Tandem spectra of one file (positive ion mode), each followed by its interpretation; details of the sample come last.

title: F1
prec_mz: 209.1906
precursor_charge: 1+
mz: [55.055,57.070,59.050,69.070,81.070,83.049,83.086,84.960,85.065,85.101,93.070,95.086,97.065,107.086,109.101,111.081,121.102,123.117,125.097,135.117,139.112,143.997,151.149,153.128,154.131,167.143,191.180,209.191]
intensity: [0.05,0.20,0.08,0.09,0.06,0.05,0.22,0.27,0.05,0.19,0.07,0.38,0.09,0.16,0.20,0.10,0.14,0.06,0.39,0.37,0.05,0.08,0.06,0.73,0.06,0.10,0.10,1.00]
annotation: ["C4H7+","C4H9+","C3H7O+","C5H9+","C6H9+","C5H7O+","C6H11+",null,"C5H9O+","C6H13+","C7H9+","C7H11+","C6H9O+","C8H11+","C8H13+","C7H11O+ loss of C7H14","C9H13+ loss of C5H12O","C9H15+ loss of C5H10O","C8H13O+ loss of C6H12","C10H15+ loss of C4H10O","C9H15O+ loss of C5H10",null,"C11H19+ loss of C3H6O","C10H17O+ loss of C4H8",null,"C11H19O+ loss of C3H6","C14H23+ loss of H2O","C14H25O+ precursor"]
Result: Composition C14H25O+; not identified further. (p = 1.00). RT = 4.6 min

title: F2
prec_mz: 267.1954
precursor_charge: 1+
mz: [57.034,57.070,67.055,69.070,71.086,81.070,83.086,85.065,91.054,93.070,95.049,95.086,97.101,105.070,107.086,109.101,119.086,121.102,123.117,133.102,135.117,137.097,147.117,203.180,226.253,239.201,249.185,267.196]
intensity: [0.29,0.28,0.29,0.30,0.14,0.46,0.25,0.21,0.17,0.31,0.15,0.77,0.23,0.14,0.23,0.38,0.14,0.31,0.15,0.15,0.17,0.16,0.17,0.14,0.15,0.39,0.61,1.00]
annotation: ["C3H5O+","C4H9+","C5H7+","C5H9+","C5H11+","C6H9+","C6H11+","C5H9O+","C7H7+","C7H9+","C6H7O+","C7H11+","C7H13+","C8H9+","C8H11+","C8H13+","C9H11+","C9H13+","C9H15+","C10H13+","C10H15+","C9H13O+","C11H15+",null,null,null,"C16H25O2+ loss of H2O","C16H27O3+ precursor"]
Result: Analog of FA 18:3;O; mass difference -28.0313, -C2H4. 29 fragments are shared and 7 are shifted. Ion C16H27O3+, neutral C16H26O3. Likely change: C2H4 fewer (chain two carbons shorter). Treat the relationship as a lead only. RT = 4.5 min

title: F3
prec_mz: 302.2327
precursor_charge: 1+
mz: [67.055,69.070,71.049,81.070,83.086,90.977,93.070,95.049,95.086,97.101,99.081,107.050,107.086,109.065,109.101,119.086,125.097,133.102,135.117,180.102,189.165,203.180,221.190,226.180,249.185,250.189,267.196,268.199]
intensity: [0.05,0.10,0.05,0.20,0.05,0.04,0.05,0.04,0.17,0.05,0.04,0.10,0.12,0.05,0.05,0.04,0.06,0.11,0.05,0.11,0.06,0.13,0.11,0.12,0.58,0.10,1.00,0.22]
annotation: ["C5H7+","C5H9+","C4H7O+","C6H9+","C6H11+",null,"C7H9+","C6H7O+","C7H11+","C7H13+","C6H11O+","C7H7O+","C8H11+","C7H9O+","C8H13+","C9H11+","C8H13O+","C10H13+","C10H15+",null,"C14H21+","C15H23+ loss of CH9NO4","C15H25O+ loss of CH7NO3","C13H24NO2+ loss of C3H8O2","C16H25O2+ loss of 2 H2O + NH3",null,"C16H27O3+ loss of H2O + NH3",null]
Result: Likely formula C16H28O4 ([M+NH4]+, ion C16H32NO4+). (p = 0.96). RT = 4.5 min

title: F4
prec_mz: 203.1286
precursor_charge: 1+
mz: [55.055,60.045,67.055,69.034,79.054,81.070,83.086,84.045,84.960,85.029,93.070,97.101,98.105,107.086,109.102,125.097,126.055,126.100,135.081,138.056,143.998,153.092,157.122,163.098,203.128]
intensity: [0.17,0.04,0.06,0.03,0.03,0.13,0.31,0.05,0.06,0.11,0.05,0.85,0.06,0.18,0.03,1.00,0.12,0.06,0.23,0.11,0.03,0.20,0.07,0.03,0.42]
annotation: ["C4H7+",null,"C5H7+",null,null,"C6H9+","C6H11+",null,null,"C4H5O2+","C7H9+","C7H13+",null,"C8H11+ loss of C2H8O4",null,"C8H13O+ loss of C2H6O3",null,null,"C9H11O+ loss of CH8O3",null,null,"C9H13O2+ loss of CH6O2","C9H17O2+ loss of CH2O2",null,"C10H19O4+ precursor"]
Result: Composition C10H19O4+; not identified further. Possibly formed in the source. (p = 1.00). RT = 4.5 min

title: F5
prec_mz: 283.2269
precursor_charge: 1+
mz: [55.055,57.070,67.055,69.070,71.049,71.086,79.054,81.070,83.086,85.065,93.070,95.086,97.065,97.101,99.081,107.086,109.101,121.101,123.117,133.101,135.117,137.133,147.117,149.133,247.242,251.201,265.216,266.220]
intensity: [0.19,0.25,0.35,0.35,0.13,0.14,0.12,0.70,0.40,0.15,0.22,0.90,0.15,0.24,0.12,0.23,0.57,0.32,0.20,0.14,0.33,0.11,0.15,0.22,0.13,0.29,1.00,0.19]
annotation: ["C4H7+","C4H9+","C5H7+","C5H9+","C4H7O+","C5H11+","C6H7+","C6H9+","C6H11+","C5H9O+","C7H9+","C7H11+","C6H9O+","C7H13+","C6H11O+","C8H11+","C8H13+","C9H13+","C9H15+","C10H13+","C10H15+","C10H17+",null,"C11H17+",null,null,"C17H29O2+ loss of H2O",null]
Result: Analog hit: FA 16:1 | [M+H-H2O]+ | delta +46.0055 | +CH2O2. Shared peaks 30, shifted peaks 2. That gives C17H31O3+. The link is tentative. RT = 5.0 min

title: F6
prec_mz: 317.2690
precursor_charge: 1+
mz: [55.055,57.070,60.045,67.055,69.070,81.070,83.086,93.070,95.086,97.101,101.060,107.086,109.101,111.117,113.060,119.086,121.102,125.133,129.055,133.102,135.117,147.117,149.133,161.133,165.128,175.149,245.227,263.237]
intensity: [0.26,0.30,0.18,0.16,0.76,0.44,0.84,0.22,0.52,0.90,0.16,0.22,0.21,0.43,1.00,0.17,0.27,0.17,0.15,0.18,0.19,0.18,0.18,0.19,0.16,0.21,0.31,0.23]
annotation: ["C4H7+","C4H9+",null,"C5H7+","C5H9+","C6H9+","C6H11+","C7H9+","C7H11+","C7H13+","C5H9O2+","C8H11+","C8H13+","C8H15+","C6H9O2+","C9H11+","C9H13+","C9H17+","C6H9O3+","C10H13+","C10H15+","C11H15+","C11H17+","C12H17+","C11H17O+",null,"C18H29+ loss of H8O4","C18H31O+ loss of 3 H2O"]
Result: Likely formula C18H36O4 ([M+H]+, ion C18H37O4+). Class: Fatty Acyls. (p = 0.98). RT = 4.6 min

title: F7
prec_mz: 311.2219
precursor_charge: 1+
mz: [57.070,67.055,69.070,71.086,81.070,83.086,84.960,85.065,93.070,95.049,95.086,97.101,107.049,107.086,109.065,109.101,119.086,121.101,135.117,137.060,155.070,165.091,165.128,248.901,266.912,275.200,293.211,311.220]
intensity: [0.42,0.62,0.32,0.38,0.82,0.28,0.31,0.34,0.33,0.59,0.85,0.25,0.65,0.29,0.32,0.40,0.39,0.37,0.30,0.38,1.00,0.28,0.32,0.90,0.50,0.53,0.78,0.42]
annotation: ["C4H9+","C5H7+","C5H9+","C5H11+","C6H9+","C6H11+",null,"C5H9O+","C7H9+","C6H7O+","C7H11+","C7H13+","C7H7O+","C8H11+","C7H9O+","C8H13+","C9H11+","C9H13+","C10H15+","C8H9O2+","C8H11O3+","C10H13O2+","C11H17O+",null,null,"C18H27O2+ loss of 2 H2O","C18H29O3+ loss of H2O","C18H31O4+ precursor"]
Result: Composition C18H31O4+; not identified further. (p = 1.00). RT = 4.8 min

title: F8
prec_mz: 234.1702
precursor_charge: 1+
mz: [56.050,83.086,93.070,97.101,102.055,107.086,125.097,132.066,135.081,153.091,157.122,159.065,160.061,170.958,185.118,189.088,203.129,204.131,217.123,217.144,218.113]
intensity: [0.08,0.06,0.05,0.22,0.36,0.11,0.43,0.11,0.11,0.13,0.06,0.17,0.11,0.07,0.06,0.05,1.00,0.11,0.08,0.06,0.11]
annotation: [null,"C6H11+","C7H9+","C7H13+",null,"C8H11+","C8H13O+",null,"C9H11O+ loss of C2H13NO3","C9H13O2+ loss of C2H11NO2","C9H17O2+ loss of C2H7NO2",null,null,null,"C10H17O3+ loss of CH7NO",null,"C10H19O4+ loss of CH5N",null,null,"C11H21O4+ loss of NH3",null]
Result: Composition C11H24NO4+; not identified further. (p = 1.00). RT = 4.5 min

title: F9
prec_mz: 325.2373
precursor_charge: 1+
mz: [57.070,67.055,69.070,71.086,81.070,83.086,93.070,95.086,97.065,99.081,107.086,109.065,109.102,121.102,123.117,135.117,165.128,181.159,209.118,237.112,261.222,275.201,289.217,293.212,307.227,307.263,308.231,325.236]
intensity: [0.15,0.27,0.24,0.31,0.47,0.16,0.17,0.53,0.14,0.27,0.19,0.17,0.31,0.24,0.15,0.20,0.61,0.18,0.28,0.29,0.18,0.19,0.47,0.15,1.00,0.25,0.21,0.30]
annotation: ["C4H9+","C5H7+","C5H9+","C5H11+","C6H9+","C6H11+","C7H9+","C7H11+","C6H9O+","C6H11O+","C8H11+","C7H9O+","C8H13+","C9H13+","C9H15+","C10H15+","C11H17O+","C12H21O+","C12H17O3+",null,"C18H29O+ loss of CH2O2 + H2O","C18H27O2+ loss of CH6O2","C19H29O2+ loss of 2 H2O","C18H29O3+ loss of CH4O","C19H31O3+ loss of H2O",null,null,"C19H33O4+ precursor"]
Result: Composition C19H33O4+; not identified further. (p = 1.00). RT = 5.1 min

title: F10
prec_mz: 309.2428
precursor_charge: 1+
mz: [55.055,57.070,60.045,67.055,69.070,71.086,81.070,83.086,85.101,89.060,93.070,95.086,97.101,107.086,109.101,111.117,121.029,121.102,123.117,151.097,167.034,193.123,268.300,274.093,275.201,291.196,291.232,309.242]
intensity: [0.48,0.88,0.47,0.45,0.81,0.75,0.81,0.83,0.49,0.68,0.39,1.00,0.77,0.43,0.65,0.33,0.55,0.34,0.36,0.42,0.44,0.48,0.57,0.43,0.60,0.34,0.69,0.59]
annotation: ["C4H7+","C4H9+",null,"C5H7+","C5H9+","C5H11+","C6H9+","C6H11+","C6H13+",null,"C7H9+","C7H11+","C7H13+","C8H11+","C8H13+","C8H15+","C7H5O2+","C9H13+","C9H15+",null,null,"C12H17O2+",null,null,"C18H27O2+ loss of CH6O",null,"C19H31O2+ loss of H2O","C19H33O3+ precursor"]
Result: Composition C19H33O3+; not identified further. (p = 1.00). RT = 5.2 min

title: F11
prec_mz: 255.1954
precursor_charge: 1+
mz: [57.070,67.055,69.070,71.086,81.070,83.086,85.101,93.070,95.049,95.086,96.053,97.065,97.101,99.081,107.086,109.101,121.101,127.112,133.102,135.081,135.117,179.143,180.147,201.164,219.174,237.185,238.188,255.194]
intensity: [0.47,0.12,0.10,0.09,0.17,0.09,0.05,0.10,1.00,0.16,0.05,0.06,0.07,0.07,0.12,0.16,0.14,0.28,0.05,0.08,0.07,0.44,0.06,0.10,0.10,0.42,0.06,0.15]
annotation: ["C4H9+","C5H7+","C5H9+","C5H11+","C6H9+","C6H11+","C6H13+","C7H9+","C6H7O+","C7H11+",null,"C6H9O+","C7H13+","C6H11O+","C8H11+","C8H13+","C9H13+","C8H15O+","C10H13+","C9H11O+","C10H15+","C12H19O+ loss of C3H8O2",null,"C15H21+ loss of 3 H2O","C15H23O+ loss of 2 H2O","C15H25O2+ loss of H2O",null,"C15H27O3+ precursor"]
Result: Likely formula C15H26O3 ([M+H]+, ion C15H27O3+). (p = 0.84). RT = 5.0 min

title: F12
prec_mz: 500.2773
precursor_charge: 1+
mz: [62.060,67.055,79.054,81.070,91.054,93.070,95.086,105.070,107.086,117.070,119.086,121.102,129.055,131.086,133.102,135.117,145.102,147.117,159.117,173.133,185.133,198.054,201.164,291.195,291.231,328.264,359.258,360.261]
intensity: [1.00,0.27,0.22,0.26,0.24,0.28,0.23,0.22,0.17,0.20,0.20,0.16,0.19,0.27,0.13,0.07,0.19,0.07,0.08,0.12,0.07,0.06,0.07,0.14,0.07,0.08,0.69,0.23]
annotation: ["C2H8NO+","C5H7+","C6H7+","C6H9+","C7H7+","C7H9+","C7H11+","C8H9+","C8H11+","C9H9+","C9H11+","C9H13+","C6H9O3+","C10H11+","C10H13+","C10H15+","C11H13+","C11H15+","C12H15+","C13H17+","C14H17+","C5H13NO5P+","C15H21+","C18H27O3+",null,"C22H34NO+","C23H35O3+",null]
Result: LPE 20:5, C25H42NO7P, [M+H]+; lysophosphatidylethanolamine by its class-specific fragments. RT = 4.9 min

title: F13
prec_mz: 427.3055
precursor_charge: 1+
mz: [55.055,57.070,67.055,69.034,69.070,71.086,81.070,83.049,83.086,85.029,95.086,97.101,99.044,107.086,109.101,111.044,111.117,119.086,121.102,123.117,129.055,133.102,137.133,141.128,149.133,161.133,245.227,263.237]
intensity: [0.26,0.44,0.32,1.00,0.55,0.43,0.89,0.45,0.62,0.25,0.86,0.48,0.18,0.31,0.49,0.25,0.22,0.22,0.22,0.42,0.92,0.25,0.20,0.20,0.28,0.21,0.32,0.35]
annotation: ["C4H7+","C4H9+","C5H7+","C4H5O+","C5H9+","C5H11+","C6H9+","C5H7O+","C6H11+","C4H5O2+","C7H11+","C7H13+","C5H7O2+","C8H11+","C8H13+","C6H7O2+","C8H15+","C9H11+","C9H13+","C9H15+","C6H9O3+","C10H13+","C10H17+","C9H17O+","C11H17+","C12H17+","C18H29+","C18H31O+"]
Result: Composition C24H43O6+; not identified further. Class: Fatty Acyls. (p = 0.96). RT = 5.0 min

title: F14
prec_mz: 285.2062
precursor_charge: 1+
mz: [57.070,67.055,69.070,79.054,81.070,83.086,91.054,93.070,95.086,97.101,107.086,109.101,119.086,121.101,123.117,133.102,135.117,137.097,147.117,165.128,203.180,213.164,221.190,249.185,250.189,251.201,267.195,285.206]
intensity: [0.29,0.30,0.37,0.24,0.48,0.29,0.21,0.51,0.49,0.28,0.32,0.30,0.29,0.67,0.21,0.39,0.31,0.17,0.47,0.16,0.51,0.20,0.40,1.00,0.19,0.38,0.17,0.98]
annotation: ["C4H9+","C5H7+","C5H9+","C6H7+","C6H9+","C6H11+","C7H7+","C7H9+","C7H11+","C7H13+","C8H11+","C8H13+","C9H11+","C9H13+","C9H15+","C10H13+","C10H15+","C9H13O+","C11H15+",null,"C15H23+ loss of CH6O4",null,"C15H25O+ loss of CH2O2 + H2O","C16H25O2+ loss of 2 H2O",null,null,null,"C16H29O4+ precursor"]
Result: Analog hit: Neodihydroprotolichesterinic acid | CC1C(=O)OC(CCCCCCCCCC(C)(C)C)C1C(=O)O | [M+H]+ | delta -42.0470 | -C3H6. 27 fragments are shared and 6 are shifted. Formula C16H28O4, [M+H]+. Treat the relationship as a lead only. RT = 4.8 min

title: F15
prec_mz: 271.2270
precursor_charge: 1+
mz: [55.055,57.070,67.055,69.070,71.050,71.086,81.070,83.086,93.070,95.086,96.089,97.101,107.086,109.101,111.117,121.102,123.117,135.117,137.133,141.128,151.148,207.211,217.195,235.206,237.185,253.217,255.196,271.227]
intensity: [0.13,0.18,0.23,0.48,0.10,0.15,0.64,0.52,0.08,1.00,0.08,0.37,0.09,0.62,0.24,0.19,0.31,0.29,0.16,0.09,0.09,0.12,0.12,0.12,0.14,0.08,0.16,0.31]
annotation: ["C4H7+","C4H9+","C5H7+","C5H9+","C4H7O+","C5H11+","C6H9+","C6H11+","C7H9+","C7H11+",null,"C7H13+","C8H11+","C8H13+","C8H15+","C9H13+","C9H15+","C10H15+","C10H17+","C9H17O+","C11H19+","C15H27+ loss of CH2O2 + H2O","C16H25+ loss of 3 H2O","C16H27O+ loss of 2 H2O","C15H25O2+ loss of CH6O","C16H29O2+ loss of H2O","C15H27O3+ loss of CH4","C16H31O3+ precursor"]
Result: Composition C16H31O3+; not identified further. Class: Fatty Acyls. (p = 1.00). RT = 5.1 min

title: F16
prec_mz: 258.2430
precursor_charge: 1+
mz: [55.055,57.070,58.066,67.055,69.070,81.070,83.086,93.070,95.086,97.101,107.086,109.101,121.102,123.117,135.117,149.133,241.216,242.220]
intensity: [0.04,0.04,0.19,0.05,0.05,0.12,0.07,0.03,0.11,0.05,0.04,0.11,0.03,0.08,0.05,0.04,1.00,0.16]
annotation: ["C4H7+",null,null,"C5H7+","C5H9+","C6H9+","C6H11+",null,"C7H11+","C7H13+",null,"C8H13+",null,"C9H15+",null,null,"C15H29O2+ loss of NH3",null]
Result: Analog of Heptadecanoyl Ethanolamide (CCCCCCCCCCCCCCCCC(=O)NCCO); mass difference -56.0626, -C4H8. (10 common, 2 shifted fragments) Formula C15H31NO2, [M+H]+. Treat the relationship as a lead only. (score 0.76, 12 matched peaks). RT = 5.2 min

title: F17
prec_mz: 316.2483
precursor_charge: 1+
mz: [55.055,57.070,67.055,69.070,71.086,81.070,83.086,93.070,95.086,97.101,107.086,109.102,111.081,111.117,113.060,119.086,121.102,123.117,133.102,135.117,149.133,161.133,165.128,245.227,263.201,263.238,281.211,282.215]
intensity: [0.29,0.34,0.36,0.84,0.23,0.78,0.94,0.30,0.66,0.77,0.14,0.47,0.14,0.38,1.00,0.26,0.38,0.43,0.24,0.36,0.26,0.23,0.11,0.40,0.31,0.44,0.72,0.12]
annotation: ["C4H7+","C4H9+","C5H7+","C5H9+","C5H11+","C6H9+","C6H11+","C7H9+","C7H11+","C7H13+","C8H11+","C8H13+","C7H11O+","C8H15+","C6H9O2+","C9H11+","C9H13+","C9H15+","C10H13+","C10H15+","C11H17+","C12H17+","C11H17O+",null,"C17H27O2+ loss of 2 H2O + NH3",null,"C17H29O3+ loss of H2O + NH3",null]
Result: Composition C17H34NO4+; not identified further. (p = 1.00). RT = 4.6 min

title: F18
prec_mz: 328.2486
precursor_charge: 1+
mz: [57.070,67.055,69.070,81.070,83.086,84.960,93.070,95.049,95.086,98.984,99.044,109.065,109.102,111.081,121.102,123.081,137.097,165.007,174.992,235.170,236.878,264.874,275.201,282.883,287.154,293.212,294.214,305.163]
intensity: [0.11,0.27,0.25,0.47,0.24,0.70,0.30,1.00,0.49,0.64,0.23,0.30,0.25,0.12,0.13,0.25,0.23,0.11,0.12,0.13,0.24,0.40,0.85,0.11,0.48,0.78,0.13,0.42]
annotation: ["C4H9+","C5H7+","C5H9+","C6H9+","C6H11+",null,"C7H9+","C6H7O+","C7H11+",null,"C5H7O2+","C7H9O+","C8H13+","C7H11O+","C9H13+","C8H11O+","C9H13O+",null,null,"C15H23O2+ loss of C3H11NO2",null,null,"C18H27O2+ loss of 2 H2O + NH3",null,null,"C18H29O3+ loss of H2O + NH3",null,null]
Result: Likely formula C18H30O4 ([M+NH4]+, ion C18H34NO4+). (p = 0.93). RT = 4.7 min

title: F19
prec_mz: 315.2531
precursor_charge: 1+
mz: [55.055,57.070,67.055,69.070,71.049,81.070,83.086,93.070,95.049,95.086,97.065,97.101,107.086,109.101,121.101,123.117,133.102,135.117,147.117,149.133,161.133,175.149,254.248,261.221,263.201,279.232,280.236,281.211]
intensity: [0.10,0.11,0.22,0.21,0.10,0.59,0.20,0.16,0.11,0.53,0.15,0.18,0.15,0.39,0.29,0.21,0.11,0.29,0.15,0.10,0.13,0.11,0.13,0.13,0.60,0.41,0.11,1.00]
annotation: ["C4H7+","C4H9+","C5H7+","C5H9+","C4H7O+","C6H9+","C6H11+","C7H9+","C6H7O+","C7H11+","C6H9O+","C7H13+","C8H11+","C8H13+","C9H13+","C9H15+","C10H13+","C10H15+","C11H15+","C11H17+","C12H17+",null,null,"C18H29O+ loss of 3 H2O","C17H27O2+ loss of CH8O2","C18H31O2+ loss of 2 H2O",null,"C17H29O3+ loss of CH6O"]
Result: Composition C18H35O4+; not identified further. (p = 1.00). RT = 4.8 min

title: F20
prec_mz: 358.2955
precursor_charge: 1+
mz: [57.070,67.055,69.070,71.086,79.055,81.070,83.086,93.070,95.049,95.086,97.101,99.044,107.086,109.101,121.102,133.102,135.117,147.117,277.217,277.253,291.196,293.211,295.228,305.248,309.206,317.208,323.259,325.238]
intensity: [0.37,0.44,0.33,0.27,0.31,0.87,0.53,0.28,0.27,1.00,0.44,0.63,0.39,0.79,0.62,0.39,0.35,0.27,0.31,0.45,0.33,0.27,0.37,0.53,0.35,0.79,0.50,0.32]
annotation: ["C4H9+","C5H7+","C5H9+","C5H11+","C6H7+","C6H9+","C6H11+","C7H9+","C6H7O+","C7H11+","C7H13+","C5H7O2+","C8H11+","C8H13+","C9H13+","C10H13+","C10H15+","C11H15+","C18H29O2+ loss of C2H11NO2","C19H33O+ loss of CH7NO3",null,null,"C18H31O3+ loss of C2H9NO","C20H33O2+ loss of 2 H2O + NH3",null,null,"C20H35O3+ loss of H2O + NH3",null]
Result: Likely formula C20H36O4 ([M+NH4]+, ion C20H40NO4+). (p = 0.95). RT = 5.1 min

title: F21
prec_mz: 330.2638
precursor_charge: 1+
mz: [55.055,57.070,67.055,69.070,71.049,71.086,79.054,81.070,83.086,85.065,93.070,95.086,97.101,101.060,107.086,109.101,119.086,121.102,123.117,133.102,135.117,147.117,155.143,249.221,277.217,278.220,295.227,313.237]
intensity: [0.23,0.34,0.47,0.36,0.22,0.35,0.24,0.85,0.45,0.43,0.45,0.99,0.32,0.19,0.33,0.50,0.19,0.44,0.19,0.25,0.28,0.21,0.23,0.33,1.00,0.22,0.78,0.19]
annotation: ["C4H7+","C4H9+","C5H7+","C5H9+",null,"C5H11+","C6H7+","C6H9+","C6H11+",null,"C7H9+","C7H11+","C7H13+",null,"C8H11+","C8H13+","C9H11+","C9H13+","C9H15+","C10H13+","C10H15+","C11H15+",null,"C17H29O+ loss of CH7NO3","C18H29O2+ loss of 2 H2O + NH3",null,"C18H31O3+ loss of H2O + NH3","C18H33O4+ loss of NH3"]
Result: Level 3: related to the [M+NH4]+ ion of Protolichesterinic acid, C=C1C(=O)OC(CCCCCCCCCCCCC)C1C(=O)O, with -C (-12.0000 Da). (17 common, 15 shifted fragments) That gives C18H32O4 ([M+NH4]+). The formula is firmer than the structure. RT = 5.2 min

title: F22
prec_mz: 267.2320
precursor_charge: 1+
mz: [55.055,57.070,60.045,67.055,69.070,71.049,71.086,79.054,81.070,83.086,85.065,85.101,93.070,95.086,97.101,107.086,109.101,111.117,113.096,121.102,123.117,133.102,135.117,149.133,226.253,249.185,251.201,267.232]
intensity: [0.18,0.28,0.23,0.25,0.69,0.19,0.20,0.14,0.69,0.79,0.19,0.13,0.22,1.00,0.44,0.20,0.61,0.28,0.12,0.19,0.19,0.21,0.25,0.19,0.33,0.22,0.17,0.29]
annotation: ["C4H7+","C4H9+",null,"C5H7+","C5H9+","C4H7O+","C5H11+","C6H7+","C6H9+","C6H11+","C5H9O+","C6H13+","C7H9+","C7H11+","C7H13+","C8H11+","C8H13+","C8H15+","C7H13O+","C9H13+","C9H15+","C10H13+","C10H15+","C11H17+",null,null,"C16H27O2+ loss of CH4","C17H31O2+ precursor"]
Result: Composition C17H31O2+; not identified further. (p = 1.00). RT = 4.7 min

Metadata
Species: Mus musculus
Mass spectrometer: Q Exactive
Time: 10 weeks
Material: blood plasma
Study: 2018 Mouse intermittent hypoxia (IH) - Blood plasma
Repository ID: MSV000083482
